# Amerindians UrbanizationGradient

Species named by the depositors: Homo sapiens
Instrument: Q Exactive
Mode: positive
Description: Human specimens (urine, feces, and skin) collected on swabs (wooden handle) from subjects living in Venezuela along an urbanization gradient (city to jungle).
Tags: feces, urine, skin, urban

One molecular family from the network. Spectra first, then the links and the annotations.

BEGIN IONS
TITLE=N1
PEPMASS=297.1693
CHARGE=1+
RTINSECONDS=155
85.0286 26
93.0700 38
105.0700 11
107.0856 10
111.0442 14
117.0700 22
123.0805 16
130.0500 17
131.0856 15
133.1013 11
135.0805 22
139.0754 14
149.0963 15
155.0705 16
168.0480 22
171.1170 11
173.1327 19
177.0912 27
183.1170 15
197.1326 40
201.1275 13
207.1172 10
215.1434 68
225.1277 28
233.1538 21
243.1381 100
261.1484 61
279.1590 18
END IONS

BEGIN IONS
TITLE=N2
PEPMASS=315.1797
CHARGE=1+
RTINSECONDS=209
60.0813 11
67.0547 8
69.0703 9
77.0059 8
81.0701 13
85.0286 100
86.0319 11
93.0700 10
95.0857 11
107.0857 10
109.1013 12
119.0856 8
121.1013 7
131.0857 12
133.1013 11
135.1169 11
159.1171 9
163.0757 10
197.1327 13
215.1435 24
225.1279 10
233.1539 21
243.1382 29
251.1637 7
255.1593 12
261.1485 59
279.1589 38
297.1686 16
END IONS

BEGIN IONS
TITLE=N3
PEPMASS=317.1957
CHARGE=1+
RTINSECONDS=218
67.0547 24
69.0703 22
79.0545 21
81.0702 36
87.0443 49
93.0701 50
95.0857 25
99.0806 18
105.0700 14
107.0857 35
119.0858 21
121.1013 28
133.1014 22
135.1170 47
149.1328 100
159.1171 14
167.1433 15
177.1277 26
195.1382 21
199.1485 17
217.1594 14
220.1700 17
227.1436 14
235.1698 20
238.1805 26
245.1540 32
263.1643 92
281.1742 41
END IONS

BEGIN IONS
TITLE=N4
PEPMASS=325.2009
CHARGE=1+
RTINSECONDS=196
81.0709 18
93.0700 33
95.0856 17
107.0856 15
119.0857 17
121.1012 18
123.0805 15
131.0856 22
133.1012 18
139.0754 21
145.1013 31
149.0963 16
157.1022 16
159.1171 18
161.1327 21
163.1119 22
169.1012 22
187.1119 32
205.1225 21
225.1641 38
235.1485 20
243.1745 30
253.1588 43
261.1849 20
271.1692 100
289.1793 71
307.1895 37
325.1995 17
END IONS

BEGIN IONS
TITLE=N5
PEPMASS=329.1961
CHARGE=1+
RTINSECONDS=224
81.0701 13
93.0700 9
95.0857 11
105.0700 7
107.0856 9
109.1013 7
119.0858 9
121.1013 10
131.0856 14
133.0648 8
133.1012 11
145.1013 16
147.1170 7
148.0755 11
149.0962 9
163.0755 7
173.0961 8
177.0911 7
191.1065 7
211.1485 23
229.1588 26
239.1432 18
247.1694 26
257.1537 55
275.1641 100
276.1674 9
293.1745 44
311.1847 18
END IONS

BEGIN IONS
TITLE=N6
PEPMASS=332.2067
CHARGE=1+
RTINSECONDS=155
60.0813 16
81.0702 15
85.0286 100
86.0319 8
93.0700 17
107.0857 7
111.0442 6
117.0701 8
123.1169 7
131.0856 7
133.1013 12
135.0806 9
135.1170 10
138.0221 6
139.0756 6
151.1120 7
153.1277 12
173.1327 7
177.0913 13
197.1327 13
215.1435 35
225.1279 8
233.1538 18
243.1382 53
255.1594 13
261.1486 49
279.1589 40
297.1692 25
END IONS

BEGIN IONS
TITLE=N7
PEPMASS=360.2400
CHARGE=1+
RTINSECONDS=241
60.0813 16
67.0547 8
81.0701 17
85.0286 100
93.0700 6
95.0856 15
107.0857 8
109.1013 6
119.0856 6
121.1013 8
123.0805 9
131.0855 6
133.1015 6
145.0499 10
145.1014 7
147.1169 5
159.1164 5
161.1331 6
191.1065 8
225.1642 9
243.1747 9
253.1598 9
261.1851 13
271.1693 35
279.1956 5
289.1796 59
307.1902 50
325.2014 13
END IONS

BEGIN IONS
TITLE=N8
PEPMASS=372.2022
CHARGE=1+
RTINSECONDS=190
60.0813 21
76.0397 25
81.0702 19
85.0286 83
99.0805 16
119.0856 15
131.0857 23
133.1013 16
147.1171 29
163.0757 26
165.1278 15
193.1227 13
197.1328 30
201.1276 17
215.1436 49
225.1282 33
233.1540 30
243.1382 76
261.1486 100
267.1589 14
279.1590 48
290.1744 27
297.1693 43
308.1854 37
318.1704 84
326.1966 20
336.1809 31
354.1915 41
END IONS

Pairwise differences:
N6 - N2: 17.0270 (+H3N)
N7 - N6: 28.0333 (+C2H4)
N6 - N1: 35.0374 (+H5NO)
N8 - N6: 39.9955 (+C2O)
N5 - N2: 14.0164 (+CH2)
N3 - N2: 2.0160 (+H2)
N4 - N1: 28.0317 (+C2H4)

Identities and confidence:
N6: Fragments are those of a acylcarnitine. Mass fits CAR 9:1;O2, C16H29NO6, as [M+H]+.
N2: Tentative composition C16H27O6+. This ion alone may not settle the call.
N7: [M+H]+ of CAR 11:1;O2, C18H33NO6 (rule-based lipid annotation).
N1: The ion is C16H25O5+. This ion alone may not settle the call. May be an in-source fragment of N6.
N8: C18H30NO7+; most likely C18H29NO7 as [M+H]+. No structure assigned.
N5: Main product ions: 275.1641 C17H23O3+, 257.1537 C17H21O2+. Tentative composition C17H29O6+. Confidence 0.77.
N3: Main product ions: 281.1742 C16H25O4+, 263.1643 C16H23O3+, 149.1328 C11H17+, 135.1170 C10H15+, 93.0701 C7H9+, 87.0443 C4H7O2+. C16H29O6+; most likely C16H28O6 as [M+H]+. No structure assigned. Confidence 0.77.
N4: The ion is C18H29O5+.
